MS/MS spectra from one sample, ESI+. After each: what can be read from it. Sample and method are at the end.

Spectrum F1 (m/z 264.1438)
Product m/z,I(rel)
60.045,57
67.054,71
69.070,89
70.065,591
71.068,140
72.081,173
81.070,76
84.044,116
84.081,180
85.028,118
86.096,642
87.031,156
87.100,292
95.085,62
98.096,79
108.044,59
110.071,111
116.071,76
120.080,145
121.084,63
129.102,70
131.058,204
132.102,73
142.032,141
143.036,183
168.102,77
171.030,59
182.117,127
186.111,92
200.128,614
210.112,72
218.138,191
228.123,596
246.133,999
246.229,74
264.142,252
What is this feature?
C11H22NO6+; most likely C11H21NO6 as [M+H]+. No structure assigned. Likely class: Carboxylic acids and derivatives. It comes off at 0.6 min.
Ranked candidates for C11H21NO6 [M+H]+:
  42% CC(C)CC(NCC(=O)C(O)C(O)CO)C(=O)O
  6% CC(C)CC(NCC1(O)OCC(O)C1O)C(=O)O (in silico)
  4% CCC(C)C(NCC(=O)C(O)C(O)CO)C(=O)O
  48% other
Peaks:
  m/z 60.045 C2H6NO+
  m/z 67.054 C5H7+
  m/z 69.070 C5H9+
  m/z 70.065 C4H8N+
  m/z 72.081 C4H10N+
  m/z 81.070 C6H9+
  m/z 84.044 C4H6NO+
  m/z 84.081 C5H10N+
  m/z 85.028 C4H5O2+
  m/z 86.096 C5H12N+
  m/z 95.085 C7H11+
  m/z 98.096 C6H12N+
  m/z 108.044 C6H6NO+
  m/z 116.071 C5H10NO2+
  m/z 120.080 C8H10N+
  m/z 132.102 C6H14NO2+
  m/z 168.102 C9H14NO2+ (loss of C2H8O4)
  m/z 182.117 C10H16NO2+ (loss of CH6O4)
  m/z 186.111 C9H16NO3+ (loss of C2H6O3)
  m/z 200.128 C10H18NO3+ (loss of CH2O2 + H2O)
  m/z 210.112 C11H16NO3+ (loss of 3 H2O)
  m/z 218.138 C10H20NO4+ (loss of CH2O2)
  m/z 228.123 C11H18NO4+ (loss of 2 H2O)
  m/z 246.133 C11H20NO5+ (loss of H2O)
  m/z 264.142 C11H22NO6+ precursor

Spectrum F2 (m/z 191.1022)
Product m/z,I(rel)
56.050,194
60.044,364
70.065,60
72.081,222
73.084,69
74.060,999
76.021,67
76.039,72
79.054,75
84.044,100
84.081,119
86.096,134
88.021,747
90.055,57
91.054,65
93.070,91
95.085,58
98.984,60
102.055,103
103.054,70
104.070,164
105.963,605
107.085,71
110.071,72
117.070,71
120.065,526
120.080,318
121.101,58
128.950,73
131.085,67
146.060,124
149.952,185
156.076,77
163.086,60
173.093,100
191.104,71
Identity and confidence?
C7H15N2O4+; most likely C7H14N2O4 as [M+H]+. No structure assigned. Likely class: Carboxylic acids and derivatives. It comes off at 0.6 min.
Ranked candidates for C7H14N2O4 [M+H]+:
  46% alanyl-threonine, CC(N)C(=O)NC(C(=O)O)C(C)O
  3% H-thr-ala-oh, CC(NC(=O)C(N)C(C)O)C(=O)O
  51% other
Peaks:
  m/z 56.050 C3H6N+
  m/z 60.044 C2H6NO+
  m/z 70.065 C4H8N+
  m/z 72.081 C4H10N+
  m/z 74.060 C3H8NO+
  m/z 76.039 C2H6NO2+
  m/z 79.054 C6H7+
  m/z 84.044 C4H6NO+
  m/z 84.081 C5H10N+
  m/z 86.096 C5H12N+
  m/z 90.055 C3H8NO2+
  m/z 102.055 C4H8NO2+ (loss of C3H7NO2)
  m/z 104.070 C4H10NO2+ (loss of C3H5NO2)
  m/z 120.065 C4H10NO3+ (loss of C3H5NO)
  m/z 191.104 C7H15N2O4+ precursor

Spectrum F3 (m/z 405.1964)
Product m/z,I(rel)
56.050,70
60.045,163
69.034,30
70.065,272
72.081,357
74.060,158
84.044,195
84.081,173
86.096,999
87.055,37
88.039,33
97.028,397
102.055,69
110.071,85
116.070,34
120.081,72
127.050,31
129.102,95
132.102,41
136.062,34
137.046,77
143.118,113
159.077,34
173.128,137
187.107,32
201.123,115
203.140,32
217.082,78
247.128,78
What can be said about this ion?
C16H29N4O8+; most likely C16H28N4O8 as [M+H]+. No structure assigned. Likely class: Polypeptides. It comes off at 0.7 min.
Peaks:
  m/z 56.050 C3H6N+
  m/z 60.045 C2H6NO+
  m/z 70.065 C4H8N+
  m/z 72.081 C4H10N+
  m/z 74.060 C3H8NO+
  m/z 84.044 C4H6NO+
  m/z 84.081 C5H10N+
  m/z 86.096 C5H12N+
  m/z 97.028 C5H5O2+
  m/z 102.055 C4H8NO2+
  m/z 110.071 C5H8N3+
  m/z 120.081 C8H10N+
  m/z 129.102 C6H13N2O+
  m/z 132.102 C6H14NO2+
  m/z 137.046 C5H5N4O+
  m/z 143.118 C7H15N2O+
  m/z 173.128 C8H17N2O2+
  m/z 201.123 C9H17N2O3+
  m/z 217.082 C8H13N2O5+
  m/z 247.128 C10H19N2O5+

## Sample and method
Sample origin: Mus musculus
MS platform: Q Exactive
Preparation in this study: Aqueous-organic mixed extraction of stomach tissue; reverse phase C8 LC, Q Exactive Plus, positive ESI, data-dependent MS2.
This injection: method: C8 reverse phase, positive ESI, Q Exactive Plus, ddMS2; health: Chagas disease (infected); time: 89 days; stomach position: middle; material: stomach tissue
Title: Mice GIMap Stomach Positive
